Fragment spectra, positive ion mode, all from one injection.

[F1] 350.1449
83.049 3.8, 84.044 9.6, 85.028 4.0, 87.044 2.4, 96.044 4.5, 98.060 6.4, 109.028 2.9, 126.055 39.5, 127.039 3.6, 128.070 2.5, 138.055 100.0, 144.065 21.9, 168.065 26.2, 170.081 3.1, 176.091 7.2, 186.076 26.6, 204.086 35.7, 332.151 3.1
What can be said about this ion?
Composition C14H24NO9+; not identified further. RT 85 s.
Fragment ions: 84.044 C4H6NO+; 85.028 C4H5O2+; 96.044 C5H6NO+; 98.060 C5H8NO+; 126.055 C6H8NO2+; 138.055 C7H8NO2+; 144.065 C6H10NO3+; 168.065 C8H10NO3+; 176.091 C7H14NO4+; 186.076 C8H12NO4+; 204.086 C8H14NO5+

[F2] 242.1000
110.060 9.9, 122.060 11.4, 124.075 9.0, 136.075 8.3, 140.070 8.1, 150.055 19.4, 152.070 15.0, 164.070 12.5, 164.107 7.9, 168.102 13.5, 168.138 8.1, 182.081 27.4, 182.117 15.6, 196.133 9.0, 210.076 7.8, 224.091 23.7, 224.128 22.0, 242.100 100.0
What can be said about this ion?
C9H17NNaO5+; most likely C9H17NO5 as [M+Na]+. No structure assigned. Class: Organooxygen compounds. This ion alone may not settle the call. RT 85 s.
Fragment ions: 110.060 C6H8NO+; 122.060 C7H8NO+; 124.075 C7H10NO+; 136.075 C8H10NO+; 140.070 C7H10NO2+; 150.055 C8H8NO2+ loss of CH9NaO3; 152.070 C8H10NO2+ loss of CH7NaO3; 164.070 C9H10NO2+ loss of H7NaO3; 168.102 C9H14NO2+ loss of H3NaO3; 182.081 C9H12NO3+ loss of H5NaO2; 242.100 precursor

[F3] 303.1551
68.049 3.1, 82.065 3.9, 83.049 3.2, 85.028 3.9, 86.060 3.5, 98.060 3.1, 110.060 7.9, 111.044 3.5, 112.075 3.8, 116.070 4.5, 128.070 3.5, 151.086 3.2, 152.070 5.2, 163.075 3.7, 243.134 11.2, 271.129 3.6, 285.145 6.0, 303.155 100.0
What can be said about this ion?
Composition C13H23N2O6+; not identified further. RT 89 s.
Fragment ions: 68.049 C4H6N+; 82.065 C5H8N+; 83.049 C5H7O+; 85.028 C4H5O2+; 86.060 C4H8NO+; 98.060 C5H8NO+; 110.060 C6H8NO+; 111.044 C6H7O2+; 112.075 C6H10NO+; 116.070 C5H10NO2+; 128.070 C6H10NO2+; 151.086 C8H11N2O+; 152.070 C8H10NO2+; 163.075 C10H11O2+; 243.134 C11H19N2O4+ loss of C2H4O2; 271.129 C12H19N2O5+ loss of CH4O; 285.145 C13H21N2O5+ loss of H2O; 303.155 precursor

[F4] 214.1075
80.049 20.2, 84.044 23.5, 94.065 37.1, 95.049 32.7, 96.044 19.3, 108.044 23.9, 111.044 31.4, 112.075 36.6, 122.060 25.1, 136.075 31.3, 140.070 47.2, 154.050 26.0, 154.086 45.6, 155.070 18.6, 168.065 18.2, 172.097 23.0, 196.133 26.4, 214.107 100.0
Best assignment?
Composition C10H16NO4+; not identified further. RT 91 s.
Fragment ions: 80.049 C5H6N+; 84.044 C4H6NO+; 94.065 C6H8N+; 95.049 C6H7O+; 96.044 C5H6NO+; 108.044 C6H6NO+; 111.044 C6H7O2+; 112.075 C6H10NO+; 122.060 C7H8NO+ loss of C3H8O3; 136.075 C8H10NO+ loss of C2H6O3; 140.070 C7H10NO2+ loss of C3H6O2; 154.050 C7H8NO3+ loss of C3H8O; 154.086 C8H12NO2+ loss of C2H4O2; 155.070 C8H11O3+ loss of C2H5NO; 168.065 C8H10NO3+ loss of C2H6O; 172.097 C8H14NO3+ loss of C2H2O; 214.107 precursor

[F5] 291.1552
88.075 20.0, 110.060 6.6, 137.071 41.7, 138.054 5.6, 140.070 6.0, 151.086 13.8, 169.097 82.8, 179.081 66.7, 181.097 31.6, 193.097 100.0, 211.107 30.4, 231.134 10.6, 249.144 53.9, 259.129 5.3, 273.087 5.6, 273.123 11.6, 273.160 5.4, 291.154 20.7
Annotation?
C12H23N2O6+; most likely C12H22N2O6 as [M+H]+. No structure assigned. RT 92 s.
Fragment ions: 88.075 C4H10NO+; 110.060 C6H8NO+; 137.071 C7H9N2O+; 138.054 C7H8NO2+; 140.070 C7H10NO2+; 151.086 C8H11N2O+; 169.097 C8H13N2O2+; 179.081 C9H11N2O2+; 181.097 C9H13N2O2+; 193.097 C10H13N2O2+ loss of C2H10O4; 211.107 C10H15N2O3+ loss of C2H8O3; 231.134 C10H19N2O4+ loss of C2H4O2; 249.144 C10H21N2O5+ loss of C2H2O; 259.129 C11H19N2O5+ loss of CH4O; 291.154 precursor

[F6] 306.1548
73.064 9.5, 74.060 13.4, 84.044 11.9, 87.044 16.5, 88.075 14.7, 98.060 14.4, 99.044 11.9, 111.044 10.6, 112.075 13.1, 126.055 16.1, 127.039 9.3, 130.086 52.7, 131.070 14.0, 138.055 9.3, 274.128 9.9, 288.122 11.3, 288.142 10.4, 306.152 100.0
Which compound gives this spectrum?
Composition C13H24NO7+; not identified further. RT 94 s.
Fragment ions: 73.064 C4H9O+; 74.060 C3H8NO+; 84.044 C4H6NO+; 87.044 C4H7O2+; 88.075 C4H10NO+; 98.060 C5H8NO+; 99.044 C5H7O2+; 111.044 C6H7O2+; 112.075 C6H10NO+; 126.055 C6H8NO2+; 127.039 C6H7O3+; 130.086 C6H12NO2+; 131.070 C6H11O3+; 138.055 C7H8NO2+; 274.128 C12H20NO6+ loss of CH4O; 306.152 precursor

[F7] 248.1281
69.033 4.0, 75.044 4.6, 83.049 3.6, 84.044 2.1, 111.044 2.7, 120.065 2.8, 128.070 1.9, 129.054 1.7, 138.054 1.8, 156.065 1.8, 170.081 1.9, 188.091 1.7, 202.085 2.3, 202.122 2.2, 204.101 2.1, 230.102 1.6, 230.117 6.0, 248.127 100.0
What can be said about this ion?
Composition C14H18NO3+; not identified further. RT 96 s.
Fragment ions: 69.033 C4H5O+; 75.044 C3H7O2+; 83.049 C5H7O+; 84.044 C4H6NO+; 111.044 C6H7O2+; 120.065 C4H10NO3+; 128.070 C6H10NO2+; 129.054 C6H9O3+; 138.054 C7H8NO2+; 156.065 C7H10NO3+ loss of C7H8; 170.081 C8H12NO3+ loss of C6H6; 202.085 C12H12NO2+ loss of C2H6O; 202.122 C13H16NO+ loss of CH2O2; 204.101 C12H14NO2+ loss of C2H4O; 230.117 C14H16NO2+ loss of H2O; 248.127 precursor

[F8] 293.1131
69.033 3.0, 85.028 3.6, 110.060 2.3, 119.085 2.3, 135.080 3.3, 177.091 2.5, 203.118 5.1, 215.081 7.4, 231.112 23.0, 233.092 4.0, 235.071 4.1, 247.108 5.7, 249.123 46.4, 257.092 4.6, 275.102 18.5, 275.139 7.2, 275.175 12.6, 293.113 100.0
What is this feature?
Composition C14H17N2O5+; not identified further. RT 96 s.
Fragment ions: 69.033 C4H5O+; 85.028 C4H5O2+; 110.060 C6H8NO+; 119.085 C9H11+; 135.080 C9H11O+; 177.091 C11H13O2+; 203.118 C12H15N2O+ loss of C2H2O4; 215.081 C12H11N2O2+ loss of C2H6O3; 231.112 C13H15N2O2+ loss of CH2O3; 233.092 C12H13N2O3+ loss of C2H4O2; 235.071 C11H11N2O4+ loss of C3H6O; 247.108 C13H15N2O3+ loss of CH2O2; 249.123 C13H17N2O3+ loss of CO2; 257.092 C14H13N2O3+ loss of 2 H2O; 275.102 C14H15N2O4+ loss of H2O; 293.113 precursor

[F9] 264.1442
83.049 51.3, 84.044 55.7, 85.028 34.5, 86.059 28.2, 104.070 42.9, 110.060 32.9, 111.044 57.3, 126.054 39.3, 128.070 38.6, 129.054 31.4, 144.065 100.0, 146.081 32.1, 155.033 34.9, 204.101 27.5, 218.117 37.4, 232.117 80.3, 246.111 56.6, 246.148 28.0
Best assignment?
C11H22NO6+; most likely C11H21NO6 as [M+H]+. No structure assigned. Class: Organooxygen compounds. RT 97 s.
Fragment ions: 83.049 C5H7O+; 84.044 C4H6NO+; 85.028 C4H5O2+; 86.059 C4H8NO+; 104.070 C4H10NO2+; 110.060 C6H8NO+; 111.044 C6H7O2+; 126.054 C6H8NO2+; 128.070 C6H10NO2+; 129.054 C6H9O3+; 144.065 C6H10NO3+; 146.081 C6H12NO3+; 232.117 C10H18NO5+ loss of CH4O

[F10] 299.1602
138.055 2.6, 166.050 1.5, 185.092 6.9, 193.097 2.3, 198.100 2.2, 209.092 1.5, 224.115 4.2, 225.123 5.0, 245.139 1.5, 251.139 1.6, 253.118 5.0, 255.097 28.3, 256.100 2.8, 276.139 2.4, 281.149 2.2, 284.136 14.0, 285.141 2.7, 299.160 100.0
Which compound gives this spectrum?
C14H23N2O5+; most likely C14H22N2O5 as [M+H]+. No structure assigned. RT 100 s.
Fragment ions: 138.055 C7H8NO2+; 166.050 C8H8NO3+; 185.092 C8H13N2O3+; 193.097 C10H13N2O2+; 209.092 C10H13N2O3+ loss of C4H10O2; 224.115 C11H16N2O3+•; 225.123 C11H17N2O3+ loss of C3H6O2; 245.139 C12H21O5+ loss of C2H2N2; 251.139 C13H19N2O3+ loss of CH4O2; 253.118 C12H17N2O4+ loss of C2H6O; 255.097 C11H15N2O5+ loss of C3H8; 281.149 C14H21N2O4+ loss of H2O; 284.136 C13H20N2O5+•; 299.160 precursor

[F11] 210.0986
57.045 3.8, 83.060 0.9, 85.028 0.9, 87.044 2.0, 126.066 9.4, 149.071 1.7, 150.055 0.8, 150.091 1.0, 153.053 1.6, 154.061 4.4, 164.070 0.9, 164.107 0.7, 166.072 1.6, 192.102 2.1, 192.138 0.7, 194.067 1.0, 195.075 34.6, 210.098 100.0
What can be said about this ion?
C8H12N5O2+; most likely C8H11N5O2 as [M+H]+. No structure assigned. Class: Imidazopyrimidines. RT 101 s.
Fragment ions: 57.045 C2H5N2+; 87.044 C4H7O2+; 126.066 C5H8N3O+ loss of C3H4N2O; 154.061 C6H8N3O2+ loss of C2H4N2; 166.072 C6H8N5O+ loss of C2H4O; 195.075 C7H9N5O2+•; 210.098 precursor
Chance of each structure for C8H11N5O2 [M+H]+: 8% 8-hydroxy-6-imino-1,3,9-trimethylpurin-2-one, Cn1c(=N)c2nc(O)n(C)c2n(C)c1=O; 6% 2-amino-6-methoxy-7,9-dimethylpurin-8-one, COc1nc(N)nc2c1n(C)c(=O)n2C; 4% 8-Aminocaffeine, Cn1c(=O)c2c(nc(N)n2C)n(C)c1=O; 3% Cn1c(=O)c2c(nc(O)n2C)n(C)c1=N (in silico); 79% not listed

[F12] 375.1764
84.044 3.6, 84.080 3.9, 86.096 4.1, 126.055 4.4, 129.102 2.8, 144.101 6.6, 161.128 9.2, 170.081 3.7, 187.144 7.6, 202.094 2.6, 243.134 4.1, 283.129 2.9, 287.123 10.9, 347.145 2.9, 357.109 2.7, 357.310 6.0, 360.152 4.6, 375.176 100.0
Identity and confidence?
Ion formula probably C16H27N2O8+. RT 101 s.
Fragment ions: 84.044 C4H6NO+; 84.080 C5H10N+; 86.096 C5H12N+; 126.055 C6H8NO2+; 129.102 C6H13N2O+; 144.101 C7H14NO2+; 161.128 C7H17N2O2+; 170.081 C8H12NO3+; 187.144 C9H19N2O2+; 243.134 C11H19N2O4+; 283.129 C13H19N2O5+ loss of C3H8O3; 287.123 C12H19N2O6+ loss of C4H8O2; 347.145 C14H23N2O8+ loss of C2H4; 360.152 C15H24N2O8+•; 375.176 precursor

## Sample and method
MS platform: Orbitrap Fusion Lumos
Method: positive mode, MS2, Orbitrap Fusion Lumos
Material: marine dissolved organic matter
Study: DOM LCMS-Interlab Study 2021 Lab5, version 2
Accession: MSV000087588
